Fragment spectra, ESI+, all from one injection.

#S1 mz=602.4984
585.4694 ... 267 = C34H65O7+ (loss of NH3); 579.3005 ... 195; 578.3033 ... 191; 577.3027 ... 386; 568.4572 ... 206 = C33H62NO6+ (loss of CH6O); 567.4619 ... 549 = C34H63O6+ (loss of H2O + NH3); 559.2903 ... 145; 513.2601 ... 106; 429.3677 ... 198; 337.2365 ... 500; 315.2507 ... 396 = C18H35O4+; 298.2463 ... 191; 297.2406 ... 682 = C18H33O3+; 280.2352 ... 146; 279.2324 ... 999 = C18H31O2+; 261.2162 ... 179; 253.2157 ... 146 = C16H29O2+; 165.0902 ... 552 = C10H13O2+; 151.1455 ... 121; 147.1177 ... 98 = C11H15+; 141.1263 ... 106 = C9H17O+; 133.1027 ... 170
Call: Ion formula C34H68NO7+; adduct and structure open. Another ion of the same compound would help confirm this. (p = 0.93). RT = 8.8 min

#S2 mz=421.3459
421.3467 ... 999 = precursor; 269.2258 ... 100 = C20H29+ (loss of C10H16O); 269.1868 ... 57; 255.2098 ... 59 = C19H27+ (loss of C11H18O); 243.2086 ... 70; 219.1742 ... 79 = C15H23O+; 215.1785 ... 95 = C16H23+; 205.1563 ... 64; 203.1803 ... 134 = C15H23+; 201.1618 ... 93; 189.1632 ... 191 = C14H21+; 187.1481 ... 148 = C14H19+; 175.1495 ... 85; 173.1314 ... 132 = C13H17+; 161.1328 ... 72 = C12H17+; 159.1177 ... 80 = C12H15+; 155.0095 ... 71; 121.1012 ... 100 = C9H13+; 119.0845 ... 107 = C9H11+; 109.1020 ... 57 = C8H13+; 107.0864 ... 133 = C8H11+; 81.0713 ... 63
Call: Ion formula C30H45O+; adduct and structure open. (p = 0.98). RT = 8.9 min

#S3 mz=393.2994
393.3021 ... 618 = precursor; 391.3810 ... 89; 391.2877 ... 211; 377.2875 ... 83; 376.2991 ... 164 = C24H40O3+•; 375.2888 ... 772 = C24H39O3+ (loss of H2O); 369.1725 ... 86; 359.2839 ... 94; 354.2060 ... 73; 347.2968 ... 117; 326.1848 ... 73; 320.0756 ... 68; 304.2631 ... 70; 278.2148 ... 70; 259.8347 ... 65; 255.2149 ... 68; 245.1875 ... 76; 188.1167 ... 78; 155.0078 ... 104; 137.0622 ... 216; 123.1172 ... 83 = C9H15+; 123.0431 ... 999 = C7H7O2+
Call: Ion formula C24H41O4+; adduct and structure open. (p = 0.97). RT = 8.9 min

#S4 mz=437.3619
435.2297 ... 52; 420.3505 ... 78; 419.3506 ... 999 = C27H47O3+ (loss of H2O); 419.2589 ... 79; 418.3382 ... 48; 401.3390 ... 328 = C27H45O2+ (loss of 2 H2O); 341.2982 ... 54; 339.2895 ... 79 = C21H39O3+ (loss of C6H10O); 273.2171 ... 70; 265.2594 ... 109; 207.1836 ... 53; 187.0294 ... 47; 177.0883 ... 51; 163.0783 ... 148; 149.0594 ... 105 = C9H9O2+; 149.0216 ... 53; 137.0587 ... 102 = C8H9O2+; 133.1019 ... 53 = C10H13+; 125.1002 ... 57; 125.0657 ... 56; 123.0439 ... 338 = C7H7O2+; 97.1017 ... 106 = C7H13+
Call: Ion formula C27H49O4+; adduct and structure open. (p = 0.94). RT = 9.0 min

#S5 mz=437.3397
437.3390 ... 999 = precursor; 391.3349 ... 149 = C29H43+ (loss of CH2O2); 285.1814 ... 56; 281.2228 ... 50; 247.1763 ... 52; 216.1860 ... 53 = C16H24+•; 215.1796 ... 210 = C16H23+; 203.1788 ... 92 = C15H23+; 199.1472 ... 69 = C15H19+; 190.1672 ... 47; 189.1636 ... 118 = C14H21+; 177.1612 ... 101; 175.1486 ... 77 = C13H19+; 165.1632 ... 50 = C12H21+; 161.1306 ... 55; 159.1151 ... 107; 149.1316 ... 128 = C11H17+; 147.1175 ... 75 = C11H15+; 135.1190 ... 56; 123.1171 ... 66 = C9H15+; 109.1009 ... 101 = C8H13+; 107.0849 ... 53 = C8H11+
Call: Ion formula C30H45O2+; adduct and structure open. (p = 0.99). RT = 7.6 min

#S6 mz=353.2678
353.2700 ... 818 = precursor; 335.2594 ... 392 = C21H35O3+ (loss of H2O); 295.2223 ... 74; 289.0587 ... 64; 262.2235 ... 347; 261.2204 ... 999 = C18H29O+ (loss of C3H8O3); 244.2133 ... 74; 243.2060 ... 303; 233.2245 ... 99; 187.1457 ... 67; 163.1459 ... 187; 149.1346 ... 150; 145.1005 ... 107 = C11H13+; 137.1315 ... 67 = C10H17+; 135.1171 ... 90 = C10H15+; 131.0766 ... 102; 123.1171 ... 171 = C9H15+; 121.1013 ... 235 = C9H13+; 109.1038 ... 154; 107.0830 ... 147; 95.0864 ... 207 = C7H11+; 81.0704 ... 107 = C6H9+
Call: Likely formula C21H36O4 ([M+H]+, ion C21H37O4+). (p = 0.95). RT = 8.5 min

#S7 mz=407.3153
407.3141 ... 901 = precursor; 391.3070 ... 65; 390.3116 ... 165 = C25H42O3+•; 389.3050 ... 999 = C25H41O3+ (loss of H2O); 362.3154 ... 60; 361.3092 ... 45 = C24H41O2+ (loss of CH2O2); 137.0607 ... 51; 123.0446 ... 515 = C7H7O2+; 85.0992 ... 41
Call: Likely formula C25H42O4 ([M+H]+, ion C25H43O4+). (p = 0.95). RT = 9.3 min.
Candidates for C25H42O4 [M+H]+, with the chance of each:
- O=C(O)CCCCCCCCCCCCCCCCCCc1cc(O)cc(O)c1 (in silico), p=0.10
- none of these, p=0.90

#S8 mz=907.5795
907.5864 ... 81 = precursor; 455.2959 ... 194; 454.2929 ... 999; 450.2998 ... 49; 436.2820 ... 75; 314.2779 ... 65; 313.2735 ... 478 = C19H37O3+
Call: Ion formula C42H89N2O14P2+; adduct and structure open. (p = 1.00). RT = 7.6 min

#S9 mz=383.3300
383.3315 ... 999 = precursor; 381.3009 ... 79; 366.3264 ... 115 = C27H42+•; 365.3188 ... 201 = C27H41+ (loss of H2O); 233.1959 ... 78; 221.1865 ... 79; 219.1734 ... 67 = C15H23O+ (loss of C12H20); 216.1817 ... 69; 215.1777 ... 105; 201.1615 ... 65; 189.1607 ... 219; 177.1606 ... 145; 175.1486 ... 201 = C13H19+; 164.1479 ... 96; 163.1473 ... 579 = C12H19+; 161.1371 ... 88; 159.1172 ... 75 = C12H15+; 149.1329 ... 195 = C11H17+; 135.1173 ... 132 = C10H15+; 109.1005 ... 133 = C8H13+; 107.0871 ... 78; 95.0853 ... 127 = C7H11+
Call: Ion formula C27H43O+; adduct and structure open. (p = 1.00). RT = 8.6 min

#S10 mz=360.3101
343.2816 ... 169; 326.2773 ... 95; 325.2749 ... 469 = C20H37O3+ (loss of H2O + NH3); 307.2650 ... 146; 298.2431 ... 108; 297.2433 ... 187 = C18H33O3+ (loss of C2H9NO); 280.2341 ... 241; 279.2312 ... 999 = C18H31O2+ (loss of C2H11NO2); 262.2247 ... 110; 261.2203 ... 352 = C18H29O+ (loss of C2H13NO3); 243.2077 ... 168; 201.1483 ... 138 = C11H21O3+ (loss of C9H21NO); 185.1532 ... 129 = C11H21O2+ (loss of C9H21NO2); 137.1331 ... 141 = C10H17+; 135.1171 ... 135 = C10H15+; 131.0866 ... 98; 123.1165 ... 184 = C9H15+; 121.1018 ... 128 = C9H13+; 109.1017 ... 192 = C8H13+; 95.0857 ... 262 = C7H11+; 93.0699 ... 103 = C7H9+; 81.0710 ... 281
Call: Likely formula C20H38O4 ([M+NH4]+, ion C20H42NO4+). Likely class: Fatty Acyls. (p = 0.91). RT = 7.9 min

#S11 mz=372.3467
372.3468 ... 999 = precursor; 361.2083 ... 25; 354.3367 ... 25 = C22H44NO2+ (loss of H2O); 336.3217 ... 42; 330.3128 ... 31; 329.3276 ... 34; 328.3194 ... 346 = C20H42NO2+ (loss of C2H4O); 324.3247 ... 26 = C21H42NO+ (loss of CH4O2); 310.3100 ... 319 = C20H40NO+ (loss of C2H6O2); 280.3008 ... 52 = C19H38N+ (loss of C3H8O3); 259.1017 ... 24; 222.1226 ... 27; 210.1511 ... 23; 207.0623 ... 28; 205.1976 ... 26; 190.0050 ... 26; 137.0534 ... 32; 131.0763 ... 45; 123.0462 ... 33; 122.1071 ... 33; 97.1004 ... 28 = C7H13+; 88.0764 ... 69 = C4H10NO+
Call: Ion formula C22H46NO3+; adduct and structure open. (p = 0.91). RT = 8.3 min

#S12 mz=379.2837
379.2854 ... 458 = precursor; 362.2765 ... 174; 361.2745 ... 876 = C23H37O3+ (loss of H2O); 333.2746 ... 95; 124.0453 ... 57; 123.0443 ... 999 = C7H7O2+
Call: Ion formula C23H39O4+; adduct and structure open. (p = 1.00). RT = 8.5 min

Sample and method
Organism: Mus musculus
Acquired on: maXis
Antibiotics: none
Strain: C57Bl/6
Material: feces
Time: 6 months
Method: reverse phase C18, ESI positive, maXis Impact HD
Extract: ethanol-water (9:1)
Genotype: wild type
Treatment: normal chow diet
Project: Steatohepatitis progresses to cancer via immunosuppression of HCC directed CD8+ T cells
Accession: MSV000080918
